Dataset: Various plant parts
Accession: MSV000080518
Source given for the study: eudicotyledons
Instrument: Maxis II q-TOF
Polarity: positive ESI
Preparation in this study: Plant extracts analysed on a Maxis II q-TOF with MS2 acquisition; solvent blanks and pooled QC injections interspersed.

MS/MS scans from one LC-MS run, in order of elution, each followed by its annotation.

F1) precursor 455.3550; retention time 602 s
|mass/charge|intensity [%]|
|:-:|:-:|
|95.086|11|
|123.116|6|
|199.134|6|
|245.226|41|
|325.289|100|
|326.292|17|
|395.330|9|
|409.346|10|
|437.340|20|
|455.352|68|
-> Composition C30H47O3+; not identified further. Estimated probability 1.00.
Fragment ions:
  455.352 = precursor
  437.340 = C30H45O2+ loss of H2O
  409.346 = C29H45O+ loss of CH2O2
  395.330 = C28H43O+ loss of C2H4O2
  325.289 = C24H37+ loss of C6H10O3
  245.226 = C18H29+
  199.134 = C11H19O3+
  95.086 = C7H11+

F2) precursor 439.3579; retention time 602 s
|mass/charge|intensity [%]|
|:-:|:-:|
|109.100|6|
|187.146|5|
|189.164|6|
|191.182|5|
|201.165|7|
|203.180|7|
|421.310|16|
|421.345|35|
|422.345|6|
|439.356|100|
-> Composition C30H47O2+; not identified further. Estimated probability 0.99.
Fragment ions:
  439.356 = precursor
  421.345 = C30H45O+ loss of H2O
  201.165 = C15H21+
  109.100 = C8H13+

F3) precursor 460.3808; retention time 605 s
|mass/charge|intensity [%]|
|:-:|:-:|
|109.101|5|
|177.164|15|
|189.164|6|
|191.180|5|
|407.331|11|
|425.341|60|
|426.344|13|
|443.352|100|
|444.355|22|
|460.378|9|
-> Composition C29H50NO3+; not identified further. Estimated probability 1.00.
Fragment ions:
  460.378 = precursor
  443.352 = C29H47O3+ loss of NH3
  425.341 = C29H45O2+ loss of H2O + NH3
  407.331 = C29H43O+ loss of 2 H2O + NH3
  177.164 = C13H21+
  109.101 = C8H13+

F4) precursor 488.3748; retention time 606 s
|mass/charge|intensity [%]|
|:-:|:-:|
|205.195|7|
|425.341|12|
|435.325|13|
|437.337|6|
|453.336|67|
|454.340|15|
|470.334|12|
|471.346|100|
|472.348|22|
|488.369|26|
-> Likely formula C30H46O4 ([M+NH4]+, ion C30H50NO4+). Estimated probability 0.98.
Fragment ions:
  488.369 = precursor
  471.346 = C30H47O4+ loss of NH3
  453.336 = C30H45O3+ loss of H2O + NH3
  435.325 = C30H43O2+ loss of 2 H2O + NH3
  425.341 = C29H45O2+ loss of CH5NO2
  205.195 = C15H25+

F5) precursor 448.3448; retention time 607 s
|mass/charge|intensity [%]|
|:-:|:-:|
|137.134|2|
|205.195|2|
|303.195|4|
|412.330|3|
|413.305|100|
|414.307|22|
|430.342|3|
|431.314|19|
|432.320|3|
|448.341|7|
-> Likely formula C27H42O4 ([M+NH4]+, ion C27H46NO4+). Estimated probability 0.95.
Fragment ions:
  448.341 = precursor
  431.314 = C27H43O4+ loss of NH3
  413.305 = C27H41O3+ loss of H2O + NH3
  303.195 = C19H27O3+ loss of C8H19NO

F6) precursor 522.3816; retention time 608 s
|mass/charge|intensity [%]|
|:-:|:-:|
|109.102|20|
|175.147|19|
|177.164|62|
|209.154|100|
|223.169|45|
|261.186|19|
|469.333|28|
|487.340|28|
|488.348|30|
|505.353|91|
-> Likely formula C30H48O6 ([M+NH4]+, ion C30H52NO6+). Estimated probability 0.81.
Fragment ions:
  505.353 = C30H49O6+ loss of NH3
  488.348 = C30H48O5+•
  487.340 = C30H47O5+ loss of H2O + NH3
  469.333 = C30H45O4+ loss of 2 H2O + NH3
  261.186 = C17H25O2+
  223.169 = C14H23O2+
  209.154 = C13H21O2+
  177.164 = C13H21+
  109.102 = C8H13+

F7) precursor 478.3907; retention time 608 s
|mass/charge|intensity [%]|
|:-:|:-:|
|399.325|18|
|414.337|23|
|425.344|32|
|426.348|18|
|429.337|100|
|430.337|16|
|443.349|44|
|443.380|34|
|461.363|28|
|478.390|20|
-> Composition C29H52NO4+; not identified further. Estimated probability 0.98.
Fragment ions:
  478.390 = precursor
  461.363 = C29H49O4+ loss of NH3
  429.337 = C28H45O3+ loss of CH7NO
  426.348 = C29H46O2+•
  425.344 = C29H45O2+ loss of 2 H2O + NH3
  414.337 = C27H44NO2+ loss of C2H8O2
  399.325 = C27H43O2+ loss of C2H9NO2

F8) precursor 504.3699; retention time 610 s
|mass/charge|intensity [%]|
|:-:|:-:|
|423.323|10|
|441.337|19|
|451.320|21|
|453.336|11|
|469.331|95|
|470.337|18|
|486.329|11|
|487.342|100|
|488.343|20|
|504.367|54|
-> Composition C30H50NO5+; not identified further. Estimated probability 0.99.
Fragment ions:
  504.367 = precursor
  487.342 = C30H47O5+ loss of NH3
  470.337 = C30H46O4+•
  469.331 = C30H45O4+ loss of H2O + NH3
  451.320 = C30H43O3+ loss of 2 H2O + NH3
  441.337 = C29H45O3+ loss of CH5NO2
  423.323 = C29H43O2+ loss of CH7NO3

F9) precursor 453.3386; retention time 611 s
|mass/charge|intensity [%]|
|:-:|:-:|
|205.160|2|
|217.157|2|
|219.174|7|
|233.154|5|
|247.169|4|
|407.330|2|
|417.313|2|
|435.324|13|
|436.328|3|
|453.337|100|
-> Composition C30H45O3+; not identified further. Estimated probability 0.99.
Fragment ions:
  453.337 = precursor
  435.324 = C30H43O2+ loss of H2O
  417.313 = C30H41O+ loss of 2 H2O
  407.330 = C29H43O+ loss of CH2O2
  247.169 = C16H23O2+
  233.154 = C15H21O2+
  219.174 = C15H23O+
  217.157 = C15H21O+
  205.160 = C14H21O+

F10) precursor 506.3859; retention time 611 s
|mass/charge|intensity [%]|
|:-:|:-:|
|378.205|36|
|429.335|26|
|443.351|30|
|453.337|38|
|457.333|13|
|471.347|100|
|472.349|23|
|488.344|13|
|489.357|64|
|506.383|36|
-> Ion formula probably C30H52NO5+. Estimated probability 0.75.
Fragment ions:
  506.383 = precursor
  489.357 = C30H49O5+ loss of NH3
  471.347 = C30H47O4+ loss of H2O + NH3
  457.333 = C29H45O4+ loss of CH7NO
  453.337 = C30H45O3+ loss of 2 H2O + NH3
  443.351 = C29H47O3+ loss of CH5NO2
  429.335 = C28H45O3+ loss of C2H7NO2

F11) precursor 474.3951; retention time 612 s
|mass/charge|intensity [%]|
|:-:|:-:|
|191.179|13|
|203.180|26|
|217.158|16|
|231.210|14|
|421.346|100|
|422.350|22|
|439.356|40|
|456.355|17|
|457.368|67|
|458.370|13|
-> Composition C30H52NO3+; not identified further. Estimated probability 1.00.
Fragment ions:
  457.368 = C30H49O3+ loss of NH3
  439.356 = C30H47O2+ loss of H2O + NH3
  421.346 = C30H45O+ loss of 2 H2O + NH3
  231.210 = C17H27+
  217.158 = C15H21O+

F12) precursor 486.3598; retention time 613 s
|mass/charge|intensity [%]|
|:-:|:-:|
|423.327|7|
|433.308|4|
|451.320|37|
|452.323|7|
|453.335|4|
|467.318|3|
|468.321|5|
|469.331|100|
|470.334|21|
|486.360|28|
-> Likely formula C30H44O4 ([M+NH4]+, ion C30H48NO4+). Class: Prenol lipids. Estimated probability 0.94.
Fragment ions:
  486.360 = precursor
  469.331 = C30H45O4+ loss of NH3
  451.320 = C30H43O3+ loss of H2O + NH3
  433.308 = C30H41O2+ loss of 2 H2O + NH3
  423.327 = C29H43O2+ loss of CH5NO2

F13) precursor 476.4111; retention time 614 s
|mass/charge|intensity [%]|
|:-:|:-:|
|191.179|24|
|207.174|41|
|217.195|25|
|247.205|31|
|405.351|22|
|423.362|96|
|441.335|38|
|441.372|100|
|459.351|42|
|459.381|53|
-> Composition C30H54NO3+; not identified further. Estimated probability 0.98.
Fragment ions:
  459.381 = C30H51O3+ loss of NH3
  441.372 = C30H49O2+ loss of H2O + NH3
  423.362 = C30H47O+ loss of 2 H2O + NH3
  405.351 = C30H45+ loss of H9NO3
  247.205 = C17H27O+
  217.195 = C16H25+
  207.174 = C14H23O+

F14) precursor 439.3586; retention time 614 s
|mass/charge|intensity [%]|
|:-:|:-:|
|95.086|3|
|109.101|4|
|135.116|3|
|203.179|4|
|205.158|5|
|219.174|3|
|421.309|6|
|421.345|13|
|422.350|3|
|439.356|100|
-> Composition C30H47O2+; not identified further. Estimated probability 0.99.
Fragment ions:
  439.356 = precursor
  421.345 = C30H45O+ loss of H2O
  219.174 = C15H23O+
  205.158 = C14H21O+
  109.101 = C8H13+
  95.086 = C7H11+

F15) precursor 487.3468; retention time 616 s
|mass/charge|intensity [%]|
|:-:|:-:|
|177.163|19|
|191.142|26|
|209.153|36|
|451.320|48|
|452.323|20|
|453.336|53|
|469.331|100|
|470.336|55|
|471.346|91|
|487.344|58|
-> Composition C30H47O5+; not identified further. Estimated probability 0.91.
Fragment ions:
  487.344 = precursor
  469.331 = C30H45O4+ loss of H2O
  451.320 = C30H43O3+ loss of 2 H2O
  209.153 = C13H21O2+
  191.142 = C13H19O+
  177.163 = C13H21+

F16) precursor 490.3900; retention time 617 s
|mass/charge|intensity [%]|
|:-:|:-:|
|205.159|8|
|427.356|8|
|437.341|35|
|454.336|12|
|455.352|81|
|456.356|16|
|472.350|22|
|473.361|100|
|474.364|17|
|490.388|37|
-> Likely formula C30H48O4 ([M+NH4]+, ion C30H52NO4+). Estimated probability 0.98.
Fragment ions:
  490.388 = precursor
  473.361 = C30H49O4+ loss of NH3
  455.352 = C30H47O3+ loss of H2O + NH3
  437.341 = C30H45O2+ loss of 2 H2O + NH3
  427.356 = C29H47O2+ loss of CH5NO2
  205.159 = C14H21O+

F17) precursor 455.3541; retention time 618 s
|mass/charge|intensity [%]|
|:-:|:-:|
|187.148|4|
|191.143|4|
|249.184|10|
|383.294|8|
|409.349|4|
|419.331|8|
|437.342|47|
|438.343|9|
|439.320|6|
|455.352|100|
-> Composition C30H47O3+; not identified further. Estimated probability 1.00. Co-elutes with F16, which gives this ion as a fragment: possibly formed in the source.
Fragment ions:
  455.352 = precursor
  439.320 = C29H43O3+ loss of CH4
  437.342 = C30H45O2+ loss of H2O
  419.331 = C30H43O+ loss of 2 H2O
  409.349 = C29H45O+ loss of CH2O2
  383.294 = C26H39O2+ loss of C4H8O
  249.184 = C16H25O2+
  191.143 = C13H19O+
  187.148 = C14H19+

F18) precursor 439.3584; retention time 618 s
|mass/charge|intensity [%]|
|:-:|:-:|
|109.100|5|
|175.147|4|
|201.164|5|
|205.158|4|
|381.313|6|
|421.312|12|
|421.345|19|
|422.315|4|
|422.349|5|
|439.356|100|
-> Composition C30H47O2+; not identified further. Estimated probability 0.99.
Fragment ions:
  439.356 = precursor
  421.345 = C30H45O+ loss of H2O
  381.313 = C27H41O+ loss of C3H6O
  205.158 = C14H21O+
  201.164 = C15H21+

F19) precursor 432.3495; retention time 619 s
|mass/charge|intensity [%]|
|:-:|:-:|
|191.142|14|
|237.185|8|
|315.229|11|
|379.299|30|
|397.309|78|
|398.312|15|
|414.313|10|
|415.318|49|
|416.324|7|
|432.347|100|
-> Likely formula C27H42O3 ([M+NH4]+, ion C27H46NO3+). Estimated probability 0.94.
Fragment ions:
  432.347 = precursor
  415.318 = C27H43O3+ loss of NH3
  414.313 = C27H42O3+•
  397.309 = C27H41O2+ loss of H2O + NH3
  379.299 = C27H39O+ loss of 2 H2O + NH3
  237.185 = C15H25O2+ loss of C12H21NO
  191.142 = C13H19O+

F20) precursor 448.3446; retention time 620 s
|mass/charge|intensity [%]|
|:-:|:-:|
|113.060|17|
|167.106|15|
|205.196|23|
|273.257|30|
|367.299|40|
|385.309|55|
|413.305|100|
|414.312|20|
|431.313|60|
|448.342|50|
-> Composition C27H46NO4+; not identified further. Estimated probability 1.00.
Fragment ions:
  448.342 = precursor
  431.313 = C27H43O4+ loss of NH3
  414.312 = C27H42O3+•
  413.305 = C27H41O3+ loss of H2O + NH3
  385.309 = C26H41O2+ loss of CH5NO2
  367.299 = C26H39O+ loss of CH7NO3
  273.257 = C20H33+ loss of C7H13NO4
  205.196 = C15H25+
  167.106 = C10H15O2+
  113.060 = C6H9O2+

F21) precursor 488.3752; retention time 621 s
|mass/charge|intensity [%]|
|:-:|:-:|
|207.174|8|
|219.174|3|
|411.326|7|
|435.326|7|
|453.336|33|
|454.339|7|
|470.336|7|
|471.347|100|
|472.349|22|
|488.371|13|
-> Composition C30H50NO4+; not identified further. Estimated probability 1.00.
Fragment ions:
  488.371 = precursor
  471.347 = C30H47O4+ loss of NH3
  453.336 = C30H45O3+ loss of H2O + NH3
  435.326 = C30H43O2+ loss of 2 H2O + NH3
  411.326 = C28H43O2+ loss of C2H7NO2
  207.174 = C14H23O+

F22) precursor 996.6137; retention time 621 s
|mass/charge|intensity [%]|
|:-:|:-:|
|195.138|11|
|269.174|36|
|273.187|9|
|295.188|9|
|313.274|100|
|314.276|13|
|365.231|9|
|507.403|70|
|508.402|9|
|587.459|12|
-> Unknown.

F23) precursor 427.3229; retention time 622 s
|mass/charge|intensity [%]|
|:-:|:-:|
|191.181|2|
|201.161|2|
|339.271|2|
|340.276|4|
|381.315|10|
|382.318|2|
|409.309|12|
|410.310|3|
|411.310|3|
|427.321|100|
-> Composition C28H43O3+; not identified further. Estimated probability 0.94.
Fragment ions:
  427.321 = precursor
  409.309 = C28H41O2+ loss of H2O
  381.315 = C27H41O+ loss of CH2O2
  340.276 = C24H36O+•

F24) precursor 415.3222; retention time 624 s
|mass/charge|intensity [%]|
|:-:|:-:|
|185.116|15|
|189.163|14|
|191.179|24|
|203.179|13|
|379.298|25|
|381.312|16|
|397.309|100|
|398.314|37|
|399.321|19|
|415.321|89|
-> Composition C27H43O3+; not identified further. Estimated probability 1.00.
Fragment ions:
  415.321 = precursor
  397.309 = C27H41O2+ loss of H2O
  379.298 = C27H39O+ loss of 2 H2O
  185.116 = C10H17O3+

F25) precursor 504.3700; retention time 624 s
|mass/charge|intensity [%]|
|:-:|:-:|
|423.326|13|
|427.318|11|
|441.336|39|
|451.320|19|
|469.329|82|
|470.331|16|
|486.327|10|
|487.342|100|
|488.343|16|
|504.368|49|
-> Composition C30H50NO5+; not identified further. Estimated probability 0.99.
Fragment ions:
  504.368 = precursor
  487.342 = C30H47O5+ loss of NH3
  469.329 = C30H45O4+ loss of H2O + NH3
  451.320 = C30H43O3+ loss of 2 H2O + NH3
  441.336 = C29H45O3+ loss of CH5NO2
  427.318 = C28H43O3+ loss of C2H7NO2
  423.326 = C29H43O2+ loss of CH7NO3

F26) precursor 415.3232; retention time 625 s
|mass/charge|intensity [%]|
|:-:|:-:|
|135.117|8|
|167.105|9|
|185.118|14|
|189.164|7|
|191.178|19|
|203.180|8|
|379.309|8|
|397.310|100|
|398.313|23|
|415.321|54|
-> Composition C27H43O3+; not identified further. Estimated probability 0.99.
Fragment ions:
  415.321 = precursor
  397.310 = C27H41O2+ loss of H2O
  185.118 = C10H17O3+

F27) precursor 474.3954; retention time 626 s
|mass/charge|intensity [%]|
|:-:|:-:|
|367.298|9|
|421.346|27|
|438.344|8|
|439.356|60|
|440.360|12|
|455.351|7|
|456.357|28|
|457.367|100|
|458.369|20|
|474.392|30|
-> Likely formula C30H48O3 ([M+NH4]+, ion C30H52NO3+). Estimated probability 0.96.
Fragment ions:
  474.392 = precursor
  457.367 = C30H49O3+ loss of NH3
  439.356 = C30H47O2+ loss of H2O + NH3
  421.346 = C30H45O+ loss of 2 H2O + NH3

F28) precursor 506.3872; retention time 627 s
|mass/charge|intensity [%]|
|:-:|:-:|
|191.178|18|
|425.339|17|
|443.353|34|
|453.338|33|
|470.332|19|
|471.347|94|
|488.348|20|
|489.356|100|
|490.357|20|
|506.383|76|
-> Likely formula C30H48O5 ([M+NH4]+, ion C30H52NO5+). Estimated probability 0.95.
Fragment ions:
  506.383 = precursor
  489.356 = C30H49O5+ loss of NH3
  488.348 = C30H48O5+•
  471.347 = C30H47O4+ loss of H2O + NH3
  453.338 = C30H45O3+ loss of 2 H2O + NH3
  443.353 = C29H47O3+ loss of CH5NO2
  425.339 = C29H45O2+ loss of CH7NO3

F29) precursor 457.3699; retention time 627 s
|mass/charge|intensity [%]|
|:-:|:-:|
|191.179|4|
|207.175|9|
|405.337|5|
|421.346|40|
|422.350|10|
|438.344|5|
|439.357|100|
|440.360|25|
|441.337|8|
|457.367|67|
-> Composition C30H49O3+; not identified further. Estimated probability 1.00.
Fragment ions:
  457.367 = precursor
  441.337 = C29H45O3+ loss of CH4
  439.357 = C30H47O2+ loss of H2O
  421.346 = C30H45O+ loss of 2 H2O
  405.337 = C26H45O3+ loss of C4H4
  207.175 = C14H23O+

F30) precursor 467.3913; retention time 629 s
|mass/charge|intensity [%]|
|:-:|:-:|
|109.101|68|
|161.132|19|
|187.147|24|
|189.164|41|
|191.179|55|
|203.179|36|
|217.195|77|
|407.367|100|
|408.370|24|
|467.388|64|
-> Composition C32H51O2+; not identified further. Estimated probability 1.00.
Fragment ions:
  467.388 = precursor
  407.367 = C30H47+ loss of C2H4O2
  217.195 = C16H25+
  187.147 = C14H19+
  109.101 = C8H13+
